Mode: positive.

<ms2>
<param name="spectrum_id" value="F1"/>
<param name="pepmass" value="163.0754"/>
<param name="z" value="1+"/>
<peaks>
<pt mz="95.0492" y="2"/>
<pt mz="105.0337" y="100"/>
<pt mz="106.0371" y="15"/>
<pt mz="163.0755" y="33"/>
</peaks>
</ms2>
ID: Ion formula C10H11O2+; adduct and structure open. Possibly formed in the source. (p = 1.00). Elutes at 6.0 min.
Assigned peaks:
  105.0337 = C7H5O+ (C3H6O lost)
  163.0755 = precursor

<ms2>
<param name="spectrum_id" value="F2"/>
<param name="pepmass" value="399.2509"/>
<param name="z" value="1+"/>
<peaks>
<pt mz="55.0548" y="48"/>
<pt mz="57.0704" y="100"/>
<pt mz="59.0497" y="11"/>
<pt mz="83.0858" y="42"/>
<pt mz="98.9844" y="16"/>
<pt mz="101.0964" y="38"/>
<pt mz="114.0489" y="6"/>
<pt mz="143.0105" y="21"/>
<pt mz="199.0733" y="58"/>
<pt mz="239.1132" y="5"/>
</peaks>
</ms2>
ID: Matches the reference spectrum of Tri(butoxyethyl)phosphate. Formula C18H39O7P, ion [M+H]+, structure CCCCOCCOP(=O)(OCCOCCCC)OCCOCCCC. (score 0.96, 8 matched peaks). Elutes at 6.0 min.
Assigned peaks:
  55.0548 = C4H7+
  57.0704 = C4H9+
  59.0497 = C3H7O+
  83.0858 = C6H11+
  98.9844 = H4O4P+
  101.0964 = C6H13O+
  143.0105 = C2H8O5P+
  199.0733 = C6H16O5P+

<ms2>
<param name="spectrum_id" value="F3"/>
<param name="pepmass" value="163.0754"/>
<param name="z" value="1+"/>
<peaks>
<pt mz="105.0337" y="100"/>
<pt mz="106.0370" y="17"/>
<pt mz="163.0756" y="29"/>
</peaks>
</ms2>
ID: Ion formula C10H11O2+; adduct and structure open. Possibly formed in the source. (p = 1.00). Elutes at 6.0 min.
Assigned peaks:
  105.0337 = C7H5O+ (C3H6O lost)
  163.0756 = precursor

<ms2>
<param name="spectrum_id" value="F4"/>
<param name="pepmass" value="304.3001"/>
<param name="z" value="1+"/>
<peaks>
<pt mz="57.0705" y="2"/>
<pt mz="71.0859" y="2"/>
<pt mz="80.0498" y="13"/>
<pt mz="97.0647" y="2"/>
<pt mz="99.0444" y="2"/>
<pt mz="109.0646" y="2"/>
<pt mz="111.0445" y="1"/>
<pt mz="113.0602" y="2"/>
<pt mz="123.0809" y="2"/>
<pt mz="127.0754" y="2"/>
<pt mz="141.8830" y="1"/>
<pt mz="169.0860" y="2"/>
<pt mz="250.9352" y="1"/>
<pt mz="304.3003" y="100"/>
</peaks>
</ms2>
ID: Ion formula C21H38N+; adduct and structure open. Class: Pyridines and derivatives. (p = 0.99). Elutes at 6.2 min.
Assigned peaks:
  57.0705 = C4H9+
  71.0859 = C5H11+
  80.0498 = C5H6N+
  304.3003 = precursor

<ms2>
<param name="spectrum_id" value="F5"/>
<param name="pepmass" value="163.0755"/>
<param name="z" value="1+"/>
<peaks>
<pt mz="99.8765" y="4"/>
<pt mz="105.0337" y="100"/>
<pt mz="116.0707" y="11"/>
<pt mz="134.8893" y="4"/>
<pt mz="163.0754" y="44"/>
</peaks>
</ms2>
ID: C10H11O2+; most likely C10H10O2 as [M+H]+. No structure assigned. (p = 0.92). Elutes at 6.2 min.
Assigned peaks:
  105.0337 = C7H5O+ (C3H6O lost)
  163.0754 = precursor
Chance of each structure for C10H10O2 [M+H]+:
  Allyl benzoate, C=CCOC(=O)c1ccccc1 0.25
  Benzoylacetone, CC(=O)CC(=O)c1ccccc1 0.08
  1-(7-methoxycyclohepta-1,3,4,6-tetraen-1-yl)ethanone, COC1=CC=C=CC=C1C(C)=O 0.05
  none of these 0.62

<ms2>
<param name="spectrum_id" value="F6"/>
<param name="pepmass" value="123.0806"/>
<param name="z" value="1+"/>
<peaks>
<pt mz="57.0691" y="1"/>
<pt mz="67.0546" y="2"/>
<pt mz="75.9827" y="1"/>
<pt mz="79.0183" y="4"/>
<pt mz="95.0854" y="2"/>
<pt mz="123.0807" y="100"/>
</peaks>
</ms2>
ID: Ion formula C8H11O+; adduct and structure open. Possibly formed in the source. (p = 1.00). Elutes at 6.3 min.
Assigned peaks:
  57.0691 = C4H9+ (C4H2O lost)
  67.0546 = C5H7+ (C3H4O lost)
  79.0183 = C5H3O+ (C3H8 lost)
  95.0854 = C7H11+ (CO lost)
  123.0807 = precursor

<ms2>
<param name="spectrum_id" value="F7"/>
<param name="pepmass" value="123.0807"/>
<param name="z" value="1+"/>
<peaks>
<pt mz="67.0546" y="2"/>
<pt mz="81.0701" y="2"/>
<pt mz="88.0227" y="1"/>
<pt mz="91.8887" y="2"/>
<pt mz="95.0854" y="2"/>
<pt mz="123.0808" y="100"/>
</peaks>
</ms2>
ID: Ion formula C8H11O+; adduct and structure open. Possibly formed in the source. (p = 1.00). Elutes at 6.4 min.
Assigned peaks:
  67.0546 = C5H7+ (C3H4O lost)
  81.0701 = C6H9+ (C2H2O lost)
  95.0854 = C7H11+ (CO lost)
  123.0808 = precursor

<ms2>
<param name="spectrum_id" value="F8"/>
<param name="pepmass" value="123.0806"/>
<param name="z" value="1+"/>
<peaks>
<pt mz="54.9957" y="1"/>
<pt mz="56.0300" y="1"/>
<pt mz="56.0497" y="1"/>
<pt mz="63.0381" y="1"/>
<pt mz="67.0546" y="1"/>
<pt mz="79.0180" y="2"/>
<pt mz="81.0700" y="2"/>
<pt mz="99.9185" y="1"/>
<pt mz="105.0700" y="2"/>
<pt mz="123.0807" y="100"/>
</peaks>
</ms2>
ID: Ion formula C8H11O+; adduct and structure open. (p = 0.95). Elutes at 6.5 min.
Assigned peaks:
  67.0546 = C5H7+ (C3H4O lost)
  79.0180 = C5H3O+ (C3H8 lost)
  81.0700 = C6H9+ (C2H2O lost)
  105.0700 = C8H9+ (H2O lost)
  123.0807 = precursor
Chance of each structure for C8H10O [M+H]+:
  Bicyclo[3.3.0]oct-1(2)-en-3-one, O=C1C=C2CCCC2C1 0.08
  bicyclo[3.2.1]oct-6-en-3-one, O=C1CC2C=CC(C1)C2 0.06
  5-methylcyclohexa-1,3-diene-1-carbaldehyde, CC1C=CC=C(C=O)C1 0.04
  none of these 0.82

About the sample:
Sample origin: Homo sapiens
Instrument: Q Exactive
Run details: treatment: hydrogen peroxide bleaching; material: tooth crown (enamel and dentin); method: C18 LC-MS/MS positive mode DDA, Q Exactive
Study: phase 3 300 human teeth samples
